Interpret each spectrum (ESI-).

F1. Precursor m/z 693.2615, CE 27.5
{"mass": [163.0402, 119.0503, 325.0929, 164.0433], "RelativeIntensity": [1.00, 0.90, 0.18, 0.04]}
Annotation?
Formula only (level 4): ion C30H45O18-; adduct uncertain.

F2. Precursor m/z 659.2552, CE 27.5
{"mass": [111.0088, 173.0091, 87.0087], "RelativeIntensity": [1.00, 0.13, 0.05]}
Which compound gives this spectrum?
The ion is C30H43O16-. Estimated probability 0.97.

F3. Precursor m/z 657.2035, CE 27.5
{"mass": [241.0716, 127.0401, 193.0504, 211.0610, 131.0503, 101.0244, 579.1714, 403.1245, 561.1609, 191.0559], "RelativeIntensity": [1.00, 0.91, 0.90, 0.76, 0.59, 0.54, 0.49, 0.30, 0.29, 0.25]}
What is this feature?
The ion is C29H37O17-. Estimated probability 0.99.

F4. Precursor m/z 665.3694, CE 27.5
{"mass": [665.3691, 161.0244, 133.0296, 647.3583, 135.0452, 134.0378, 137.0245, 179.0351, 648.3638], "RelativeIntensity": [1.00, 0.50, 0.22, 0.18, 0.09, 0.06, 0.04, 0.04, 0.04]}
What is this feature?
Ion C39H53O9-, likely [M-H]- of C39H54O9; structure open. Estimated probability 0.95.

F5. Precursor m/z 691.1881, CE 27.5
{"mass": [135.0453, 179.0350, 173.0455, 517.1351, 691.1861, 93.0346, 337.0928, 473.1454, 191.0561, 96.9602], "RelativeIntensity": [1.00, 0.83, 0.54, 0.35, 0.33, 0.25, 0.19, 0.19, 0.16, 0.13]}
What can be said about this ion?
Fragments: 517.1351 C25H25O12-, 337.0928 C16H17O8-, 179.0350 C9H7O4-, 173.0455 C7H9O5-, 135.0453 C8H7O2-, 93.0346 C6H5O-. The ion is C32H35O17-. Estimated probability 0.98.

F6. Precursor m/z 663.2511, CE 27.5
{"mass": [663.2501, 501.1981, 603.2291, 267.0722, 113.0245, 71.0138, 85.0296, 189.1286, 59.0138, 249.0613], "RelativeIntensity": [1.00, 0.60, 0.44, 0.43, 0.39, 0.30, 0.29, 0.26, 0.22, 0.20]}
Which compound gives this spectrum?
Assigned ions: 603.2291 C27H39O15-, 501.1981 C23H33O12-. The ion is C29H43O17-. Estimated probability 0.99.

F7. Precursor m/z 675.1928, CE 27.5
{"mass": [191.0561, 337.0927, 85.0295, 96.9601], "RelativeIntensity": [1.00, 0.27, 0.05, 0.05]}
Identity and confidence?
The ion is C32H35O16-. Estimated probability 0.99.

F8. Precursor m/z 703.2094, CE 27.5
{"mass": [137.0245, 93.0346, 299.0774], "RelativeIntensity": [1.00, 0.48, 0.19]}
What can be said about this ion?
Main product ions: 299.0774 C13H15O8-, 137.0245 C7H5O3-, 93.0346 C6H5O-. The ion is C30H39O19-. Likely class: Prenol lipids. Estimated probability 0.99.

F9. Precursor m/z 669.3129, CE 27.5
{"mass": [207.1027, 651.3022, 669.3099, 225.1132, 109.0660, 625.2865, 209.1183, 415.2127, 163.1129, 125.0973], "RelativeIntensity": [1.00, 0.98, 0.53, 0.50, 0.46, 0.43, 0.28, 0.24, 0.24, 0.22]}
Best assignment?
Not annotated.

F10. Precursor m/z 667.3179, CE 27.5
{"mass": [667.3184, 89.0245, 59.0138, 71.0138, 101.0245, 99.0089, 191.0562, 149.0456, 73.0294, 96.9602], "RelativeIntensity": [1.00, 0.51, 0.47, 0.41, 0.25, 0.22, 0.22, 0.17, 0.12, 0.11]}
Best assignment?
Fragment formulas: 101.0245 C4H5O3-, 89.0245 C3H5O3-, 71.0138 C3H3O2-, 59.0138 C2H3O2-. The ion is C30H51O16-. Estimated probability 0.99.

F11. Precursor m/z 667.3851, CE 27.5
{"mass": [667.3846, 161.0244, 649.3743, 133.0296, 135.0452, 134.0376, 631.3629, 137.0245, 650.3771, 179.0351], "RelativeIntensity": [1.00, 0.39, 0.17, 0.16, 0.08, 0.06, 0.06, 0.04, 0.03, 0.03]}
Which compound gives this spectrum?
Assigned ions: 649.3743 C39H53O8-, 161.0244 C9H5O3-, 133.0296 C8H5O2-. Ion C39H55O9-, likely [M-H]- of C39H56O9; structure open. Estimated probability 0.97.

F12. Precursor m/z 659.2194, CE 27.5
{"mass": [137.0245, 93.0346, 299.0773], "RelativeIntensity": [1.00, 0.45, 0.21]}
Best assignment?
The ion is C29H39O17-. Likely class: Prenol lipids. Estimated probability 1.00.

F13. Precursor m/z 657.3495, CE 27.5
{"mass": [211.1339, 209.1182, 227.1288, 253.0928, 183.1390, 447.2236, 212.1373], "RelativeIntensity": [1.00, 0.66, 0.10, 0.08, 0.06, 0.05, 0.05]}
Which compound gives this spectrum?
Best ion formula, uncertain: C33H53O13-. Estimated probability 0.83.

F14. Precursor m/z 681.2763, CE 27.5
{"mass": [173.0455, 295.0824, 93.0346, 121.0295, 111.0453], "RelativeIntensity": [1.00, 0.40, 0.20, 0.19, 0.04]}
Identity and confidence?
Best ion formula, uncertain: C33H45O15-. Estimated probability 0.65.

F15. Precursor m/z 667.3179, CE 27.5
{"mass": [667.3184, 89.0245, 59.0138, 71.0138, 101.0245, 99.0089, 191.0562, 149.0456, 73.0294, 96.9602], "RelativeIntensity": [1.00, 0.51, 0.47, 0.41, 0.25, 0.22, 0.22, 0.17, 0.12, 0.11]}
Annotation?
The ion is C30H51O16-. Estimated probability 0.99.

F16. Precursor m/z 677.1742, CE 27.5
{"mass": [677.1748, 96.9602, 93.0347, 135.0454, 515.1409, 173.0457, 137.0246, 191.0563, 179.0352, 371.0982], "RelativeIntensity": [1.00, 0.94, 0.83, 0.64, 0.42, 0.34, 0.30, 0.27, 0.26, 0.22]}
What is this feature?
Ion C28H37O17S-, likely [M-H]- of C28H38O17S; structure open. Estimated probability 0.92.

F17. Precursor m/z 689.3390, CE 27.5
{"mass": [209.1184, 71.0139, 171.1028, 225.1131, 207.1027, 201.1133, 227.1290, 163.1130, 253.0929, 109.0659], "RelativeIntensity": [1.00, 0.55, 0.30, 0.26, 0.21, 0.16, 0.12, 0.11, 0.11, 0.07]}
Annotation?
Assigned ions: 225.1131 C12H17O4-, 209.1184 C12H17O3-, 207.1027 C12H15O3-, 201.1133 C10H17O4-, 171.1028 C9H15O3-, 71.0139 C3H3O2-. Best ion formula, uncertain: C33H53O15-. Estimated probability 0.81.

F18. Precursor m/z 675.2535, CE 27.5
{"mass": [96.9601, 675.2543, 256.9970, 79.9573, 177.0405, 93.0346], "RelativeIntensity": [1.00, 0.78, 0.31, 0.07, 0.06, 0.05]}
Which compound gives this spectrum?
Unknown.

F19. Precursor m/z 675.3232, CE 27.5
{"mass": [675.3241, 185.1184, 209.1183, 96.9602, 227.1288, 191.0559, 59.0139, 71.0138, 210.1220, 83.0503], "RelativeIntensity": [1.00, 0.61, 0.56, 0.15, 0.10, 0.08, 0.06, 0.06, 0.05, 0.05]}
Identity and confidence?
Ion C32H51O15-, likely [M-H]- of C32H52O15; structure open. Estimated probability 0.93.

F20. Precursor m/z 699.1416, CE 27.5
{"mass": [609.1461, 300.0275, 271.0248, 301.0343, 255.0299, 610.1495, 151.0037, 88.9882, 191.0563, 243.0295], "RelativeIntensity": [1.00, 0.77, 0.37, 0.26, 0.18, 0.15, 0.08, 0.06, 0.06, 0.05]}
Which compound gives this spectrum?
Fragments: 609.1461 C27H29O16-, 191.0563 C7H11O6-, 88.9882 C2HO4-. Ion C29H31O20-, likely [M+HCOO]- of C28H30O18; structure open. Estimated probability 0.92.

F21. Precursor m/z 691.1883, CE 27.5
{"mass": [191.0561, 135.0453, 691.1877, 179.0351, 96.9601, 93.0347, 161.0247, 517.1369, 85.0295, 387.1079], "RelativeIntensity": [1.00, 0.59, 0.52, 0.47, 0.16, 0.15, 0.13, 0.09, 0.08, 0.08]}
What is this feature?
Ion C32H35O17-, likely [M-H]- of C32H36O17; structure open. Estimated probability 0.98.
Possible structures for C32H36O17 [M-H]- (probability): COc1cc(C=CC(=O)OCC2OC(Oc3ccc(C=CC(=O)OC4CC(O)(C(=O)O)CC(O)C4O)cc3O)C(O)C(O)C2O)ccc1O (in silico) 0.15 | other 0.85

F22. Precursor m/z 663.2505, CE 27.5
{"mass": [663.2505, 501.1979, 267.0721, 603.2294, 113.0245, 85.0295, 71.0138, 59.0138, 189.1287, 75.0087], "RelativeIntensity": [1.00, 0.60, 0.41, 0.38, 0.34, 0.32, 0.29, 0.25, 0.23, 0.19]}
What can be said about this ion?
The ion is C29H43O17-. Estimated probability 0.99.

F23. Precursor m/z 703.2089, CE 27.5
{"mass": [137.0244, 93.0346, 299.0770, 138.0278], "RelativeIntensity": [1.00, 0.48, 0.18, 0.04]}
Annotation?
The ion is C30H39O19-. Likely class: Prenol lipids. Estimated probability 0.99.

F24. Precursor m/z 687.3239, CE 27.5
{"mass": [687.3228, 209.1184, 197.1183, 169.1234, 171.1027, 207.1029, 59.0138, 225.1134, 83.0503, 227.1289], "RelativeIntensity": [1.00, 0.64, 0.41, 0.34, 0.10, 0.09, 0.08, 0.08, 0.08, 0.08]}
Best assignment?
Peaks explained: 209.1184 C12H17O3-, 197.1183 C11H17O3-, 171.1027 C9H15O3-, 169.1234 C10H17O2-. Ion C33H51O15-, likely [M-H]- of C33H52O15; structure open. Estimated probability 0.80.

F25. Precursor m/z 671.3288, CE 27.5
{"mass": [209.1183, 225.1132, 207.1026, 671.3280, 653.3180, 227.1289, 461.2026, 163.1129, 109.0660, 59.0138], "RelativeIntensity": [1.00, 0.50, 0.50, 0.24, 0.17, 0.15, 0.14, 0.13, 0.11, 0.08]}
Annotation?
Ion C33H51O14-, likely [M-H]- of C33H52O14; structure open. Estimated probability 0.81.

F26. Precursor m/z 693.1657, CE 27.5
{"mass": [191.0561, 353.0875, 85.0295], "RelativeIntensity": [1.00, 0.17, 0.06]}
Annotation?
Ion C31H33O18-, likely [M-H]- of C31H34O18; structure open. Estimated probability 0.95.

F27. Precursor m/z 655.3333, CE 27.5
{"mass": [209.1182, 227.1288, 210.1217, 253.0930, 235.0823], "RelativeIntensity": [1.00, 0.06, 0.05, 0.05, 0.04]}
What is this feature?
Fragment formulas: 253.0930 C9H17O8-, 235.0823 C9H15O7-, 227.1288 C12H19O4-, 209.1182 C12H17O3-. The ion is C33H51O13-. Estimated probability 0.95.

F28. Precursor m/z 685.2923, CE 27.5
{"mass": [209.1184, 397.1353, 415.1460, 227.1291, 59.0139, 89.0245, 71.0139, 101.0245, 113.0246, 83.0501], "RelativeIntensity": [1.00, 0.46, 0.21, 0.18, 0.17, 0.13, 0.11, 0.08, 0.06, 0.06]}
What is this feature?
Best ion formula, uncertain: C29H49O18-. Estimated probability 0.78.

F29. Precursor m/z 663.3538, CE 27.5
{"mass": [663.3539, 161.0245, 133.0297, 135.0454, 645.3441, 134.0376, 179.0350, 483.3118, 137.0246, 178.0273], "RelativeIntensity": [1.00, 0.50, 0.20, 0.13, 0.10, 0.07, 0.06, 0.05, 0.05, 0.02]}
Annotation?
Main product ions: 645.3441 C39H49O8-, 161.0245 C9H5O3-, 135.0454 C8H7O2-, 133.0297 C8H5O2-. Ion C39H51O9-, likely [M-H]- of C39H52O9; structure open. Estimated probability 0.94.

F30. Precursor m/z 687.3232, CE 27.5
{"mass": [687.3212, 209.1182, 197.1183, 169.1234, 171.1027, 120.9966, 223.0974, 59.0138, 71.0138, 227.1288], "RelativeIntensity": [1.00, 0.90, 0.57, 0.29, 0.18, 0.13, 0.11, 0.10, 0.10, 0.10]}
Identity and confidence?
Peaks explained: 209.1182 C12H17O3-, 197.1183 C11H17O3-, 169.1234 C10H17O2-. Ion C33H51O15-, likely [M-H]- of C33H52O15; structure open. Estimated probability 0.80.

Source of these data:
Source given for the study: Gardenia jasminoides
Acquired on: Q Exactive
Title: Reference metabolome of Gardenia jasminoides, several tissues, redundant spectra removed
